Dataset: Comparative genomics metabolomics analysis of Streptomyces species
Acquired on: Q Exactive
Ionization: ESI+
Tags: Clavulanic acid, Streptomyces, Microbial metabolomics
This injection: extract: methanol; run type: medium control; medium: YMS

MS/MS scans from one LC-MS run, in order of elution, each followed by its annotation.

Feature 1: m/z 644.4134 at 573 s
- Strong (above 30% of base peak): 81.0705 [C6H9+] / 84.0813 [C5H10N+] / 93.0704 [C7H9+] / 95.0860 [C7H11+] / 130.0863 [C6H12NO2+] / 133.1013 [C10H13+] / 159.1168 [C12H15+] / 161.1325 [C12H17+] / 187.1116 [C13H15O+] / 203.1795 [C15H23+] / 324.1440 [C16H22NO6+]
- Medium (5-30%): 107.0858 [C8H11+] / 121.1014 [C9H13+] / 123.1170 [C9H15+] / 128.0707 [C6H10NO2+] / 147.1167 [C11H15+] / 185.0813 [C9H13O4+] / 229.1951 [C17H25+]
ID: Ion formula C37H58NO8+; adduct and structure open. (p = 0.98)

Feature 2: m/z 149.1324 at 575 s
- Strong (above 30% of base peak): 93.0703 [C7H9+ loss of C4H8] / 107.0858 [C8H11+ loss of C3H6] / 121.1013 [C9H13+ loss of C2H4] / 149.1325 [precursor]
- Medium (5-30%): 79.0548 [C6H7+ loss of C5H10] / 91.0547 [C7H7+ loss of C4H10] / 105.0702 [C8H9+ loss of C3H8]
- Weak (below 5%): 81.0704 / 95.0496 / 95.0859 [C7H11+ loss of C4H6] / 109.0650 / 119.0607 / 119.0857 / 120.0934 / 123.0805 / 134.1088
ID: Ion formula C11H17+; adduct and structure open. (p = 1.00)

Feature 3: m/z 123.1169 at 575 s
- Strong (above 30% of base peak): 81.0704 [C6H9+ loss of C3H6] / 123.1170 [precursor]
- Medium (5-30%): 79.0548 [C6H7+ loss of C3H8] / 95.0496 / 95.0860 [C7H11+ loss of C2H4]
- Weak (below 5%): 93.0703 / 121.1013
ID: Ion formula C9H15+; adduct and structure open. (p = 1.00)

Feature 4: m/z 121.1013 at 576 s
- Strong (above 30% of base peak): 93.0703 [C7H9+ loss of C2H4] / 105.0702 [C8H9+ loss of CH4] / 121.1013 [precursor]
- Medium (5-30%): 79.0548 [C6H7+ loss of C3H6] / 91.0547 [C7H7+ loss of C2H6] / 95.0496 / 103.0546 / 104.0579 / 119.0857
- Weak (below 5%): 77.0392 / 92.0579 / 94.0736 / 105.0462 / 106.0780 / 111.0442
ID: Ion formula C9H13+; adduct and structure open. (p = 1.00)

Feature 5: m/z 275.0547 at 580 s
- Strong (above 30% of base peak): 257.0442 [C14H9O5+ loss of H2O]
- Medium (5-30%): 81.0704 / 91.0547 [C7H7+] / 93.0703 / 105.0702 / 119.0856 / 133.1012 / 145.1011 / 147.1167 / 217.0129
- Weak (below 5%): 79.0548 [C6H7+] / 95.0859 / 107.0857 / 121.1012 / 131.0855 / 159.1167 / 215.0337 / 257.1896
ID: C14H11O6+; most likely C14H10O6 as [M+H]+. No structure assigned. (p = 0.83)

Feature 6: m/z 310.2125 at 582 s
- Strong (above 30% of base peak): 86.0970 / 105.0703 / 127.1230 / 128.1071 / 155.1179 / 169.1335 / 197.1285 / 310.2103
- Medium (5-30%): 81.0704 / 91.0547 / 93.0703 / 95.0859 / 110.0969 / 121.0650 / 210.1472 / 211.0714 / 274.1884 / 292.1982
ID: Unassigned.

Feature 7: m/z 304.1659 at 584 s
- Strong (above 30% of base peak): 86.0969 [C5H12N+] / 146.0600 [C9H8NO+] / 231.1490 [C14H19N2O+ loss of C2H3NO2] / 259.1439 [C15H19N2O2+ loss of CH3NO]
- Medium (5-30%): 120.0809 [C8H10N+] / 191.0814 [C10H11N2O2+] / 287.1386 [C16H19N2O3+ loss of NH3]
- Weak (below 5%): 91.0546 / 105.0701 / 110.0603 / 128.0491 / 131.0491 / 136.0617 / 151.0388 / 175.0864 / 188.1432 / 202.0971 / 216.0740
ID: C16H22N3O3+; most likely C16H21N3O3 as [M+H]+. No structure assigned. (p = 0.96)

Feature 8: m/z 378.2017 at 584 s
- Strong (above 30% of base peak): 86.0970 [C5H12N+] / 120.0810 [C8H10N+]
- Medium (5-30%): 105.0702 [C8H9+] / 121.0650 [C8H9O+] / 166.0863 [C9H12NO2+] / 213.1234 [C10H17N2O3+]
- Weak (below 5%): 70.0659 / 91.0546 / 93.0704 / 95.0496 / 96.0449 / 103.0545 / 144.0657 / 230.0657 / 231.0738 / 279.1704 / 360.1821 / 360.2204
ID: C19H28N3O5+; most likely C19H27N3O5 as [M+H]+. No structure assigned. (p = 0.97)
